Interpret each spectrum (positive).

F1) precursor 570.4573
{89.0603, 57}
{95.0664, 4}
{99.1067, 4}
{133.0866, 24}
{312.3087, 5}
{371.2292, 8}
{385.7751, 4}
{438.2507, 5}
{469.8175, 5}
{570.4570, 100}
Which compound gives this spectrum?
Ion C29H64NO9+, likely [M+NH4]+ of C29H60O9; structure open. Class: Organooxygen compounds. Elutes at 1557 s.
Chance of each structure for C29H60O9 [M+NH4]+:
CCCCCCCCCCCC(C)OCCOCCOCCOCCOCCOCCOCCOCCO (0.26)
CCCCCCCCCCCCCOCCOCCOCCOCCOCCOCCOCCOCCO (0.14)
CCCCCCCCCCC(CC)OCCOCCOCCOCCOCCOCCOCCOCCO (in silico) (0.04)
CCCCCCC(CCCCCC)OCCOCCOCCOCCOCCOCCOCCOCCO (in silico) (0.03)
none of these (0.53)

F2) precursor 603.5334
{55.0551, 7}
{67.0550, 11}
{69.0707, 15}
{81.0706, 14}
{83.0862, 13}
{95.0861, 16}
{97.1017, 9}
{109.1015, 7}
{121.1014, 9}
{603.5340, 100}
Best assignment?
Ion C39H71O4+, likely [M+H-H2O]+ of C39H72O5; structure open. Class: Glycerolipids. Elutes at 1557 s.

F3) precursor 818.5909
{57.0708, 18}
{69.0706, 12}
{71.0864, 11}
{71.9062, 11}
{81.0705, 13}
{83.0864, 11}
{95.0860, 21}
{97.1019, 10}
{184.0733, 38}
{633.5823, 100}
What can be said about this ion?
Fragment formulas: 633.5823 C41H77O4+, 95.0860 C7H11+, 81.0705 C6H9+, 57.0708 C4H9+. Lipid: PS 38:1 (C44H84NO10P, [M+H]+). Elutes at 1558 s.

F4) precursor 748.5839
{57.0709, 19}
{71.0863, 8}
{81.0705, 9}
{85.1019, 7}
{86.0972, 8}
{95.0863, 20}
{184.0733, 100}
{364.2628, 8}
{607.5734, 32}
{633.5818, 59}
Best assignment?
phosphatidylcholine; PC 33:0; C41H82NO8P; [M+H]+. Only the total of carbons and double bonds is known. Elutes at 1557 s.

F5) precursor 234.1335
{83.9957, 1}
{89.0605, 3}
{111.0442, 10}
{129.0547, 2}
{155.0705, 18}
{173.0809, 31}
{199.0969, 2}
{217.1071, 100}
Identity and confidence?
Assigned ions: 217.1071 C10H17O5+, 173.0809 C8H13O4+. Composition C10H20NO5+; not identified further. Elutes at 1558 s.

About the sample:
Source: Mus musculus
Instrument: Q Exactive
Genotype: wild type
Material: whole brain
Method: reverse phase LC, Q Exactive, positive mode
Extract: chloroform lipid extract, 3x diluted
Project: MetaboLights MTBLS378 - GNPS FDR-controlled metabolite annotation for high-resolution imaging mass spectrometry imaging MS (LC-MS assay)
Tags: GNPS Metabolomics MetaboLights
Repository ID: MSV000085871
